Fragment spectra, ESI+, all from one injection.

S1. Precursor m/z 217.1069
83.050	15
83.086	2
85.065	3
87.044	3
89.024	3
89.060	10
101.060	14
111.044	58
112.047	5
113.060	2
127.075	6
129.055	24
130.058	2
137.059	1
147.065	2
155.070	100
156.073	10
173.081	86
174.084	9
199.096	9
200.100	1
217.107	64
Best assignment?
Composition C10H17O5+; not identified further. May be an in-source fragment. Estimated probability 0.99. RT = 217 s.
Fragment ions: 217.107 precursor | 199.096 C10H15O4+ | 173.081 C8H13O4+ | 129.055 C6H9O3+ | 127.075 C7H11O2+ | 111.044 C6H7O2+ | 101.060 C5H9O2+ | 89.060 C4H9O2+ | 83.050 C5H7O+

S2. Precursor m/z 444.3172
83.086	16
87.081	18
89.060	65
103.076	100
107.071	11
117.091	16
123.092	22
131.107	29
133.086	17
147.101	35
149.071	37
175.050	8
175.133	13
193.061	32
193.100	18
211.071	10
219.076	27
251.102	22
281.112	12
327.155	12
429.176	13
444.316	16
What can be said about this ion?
Composition C20H46NO9+; not identified further. Likely class: Organooxygen compounds. Estimated probability 0.99. RT = 217 s.
Fragment ions: 444.316 precursor | 193.100 C15H13+ | 175.133 C9H19O3+ | 147.101 C7H15O3+ | 131.107 C7H15O2+ | 117.091 C6H13O2+ | 107.071 C4H11O3+ | 103.076 C5H11O2+ | 89.060 C4H9O2+ | 87.081 C5H11O+ | 83.086 C6H11+

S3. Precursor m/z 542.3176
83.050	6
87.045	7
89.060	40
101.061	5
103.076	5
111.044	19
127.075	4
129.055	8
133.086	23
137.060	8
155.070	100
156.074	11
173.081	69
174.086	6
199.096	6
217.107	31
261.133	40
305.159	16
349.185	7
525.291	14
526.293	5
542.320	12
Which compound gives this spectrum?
Ion C24H48NO12+, likely [M+NH4]+ of C24H44O12; structure open. Likely class: Carboxylic acids and derivatives. Estimated probability 0.93. RT = 216 s.
Fragment ions: 542.320 precursor | 525.291 C24H45O12+ | 349.185 C16H29O8+ | 305.159 C14H25O7+ | 261.133 C12H21O6+ | 217.107 C10H17O5+ | 199.096 C10H15O4+ | 173.081 C8H13O4+ | 137.060 C8H9O2+ | 129.055 C6H9O3+ | 127.075 C7H11O2+ | 111.044 C6H7O2+ | 103.076 C5H11O2+ | 101.061 C5H9O2+ | 89.060 C4H9O2+ | 87.045 C4H7O2+ | 83.050 C5H7O+

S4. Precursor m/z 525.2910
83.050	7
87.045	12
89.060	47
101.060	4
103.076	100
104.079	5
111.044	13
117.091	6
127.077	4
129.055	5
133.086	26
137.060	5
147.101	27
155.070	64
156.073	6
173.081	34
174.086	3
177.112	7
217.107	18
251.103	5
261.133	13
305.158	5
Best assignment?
Composition C24H45O12+; not identified further. This ion alone may not settle the call. Estimated probability 0.96. RT = 217 s.
Fragment ions: 305.158 C14H25O7+ | 261.133 C12H21O6+ | 217.107 C10H17O5+ | 177.112 C8H17O4+ | 173.081 C8H13O4+ | 147.101 C7H15O3+ | 137.060 C8H9O2+ | 129.055 C6H9O3+ | 117.091 C6H13O2+ | 111.044 C6H7O2+ | 103.076 C5H11O2+ | 89.060 C4H9O2+ | 87.045 C4H7O2+ | 83.050 C5H7O+

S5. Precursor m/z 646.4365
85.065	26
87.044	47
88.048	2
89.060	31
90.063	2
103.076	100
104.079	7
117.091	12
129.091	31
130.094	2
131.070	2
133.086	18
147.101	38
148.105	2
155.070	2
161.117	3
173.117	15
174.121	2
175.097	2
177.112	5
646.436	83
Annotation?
Ion C30H64NO13+, likely [M+NH4]+ of C30H60O13; structure open. Estimated probability 0.93. RT = 218 s.
Possible structures for C30H60O13 [M+NH4]+ (probability): C=CCOCCOCCOCCOCCOCCOCCOCCOCCOCCOCCOCCOCCOC(C)C (36%) | COCCOCCOCCOCCOCCOCCOCCOCCOCCOCCOCCOCCC(=O)C(C)(C)C (3%) | C=CCOCCOCCOCCOCCOCCOCCOCCOCCOCCOCCOCCOCCOCCC (in silico) (3%) | not listed (58%)
Fragment ions: 646.436 precursor | 177.112 C8H17O4+ | 173.117 C9H17O3+ | 147.101 C7H15O3+ | 129.091 C7H13O2+ | 117.091 C6H13O2+ | 103.076 C5H11O2+ | 89.060 C4H9O2+ | 87.044 C4H7O2+ | 85.065 C5H9O+

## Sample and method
Source: Homo sapiens
MS platform: Q Exactive
Preparation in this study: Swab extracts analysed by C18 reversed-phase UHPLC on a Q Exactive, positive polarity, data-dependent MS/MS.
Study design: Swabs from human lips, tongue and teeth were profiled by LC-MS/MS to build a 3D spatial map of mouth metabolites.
Material: mouth swab
Method: C18 RP-UHPLC, Q Exactive, positive mode
Study: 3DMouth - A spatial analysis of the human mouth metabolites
Keywords: Human, Swab, Mouth, Teeth
Accession: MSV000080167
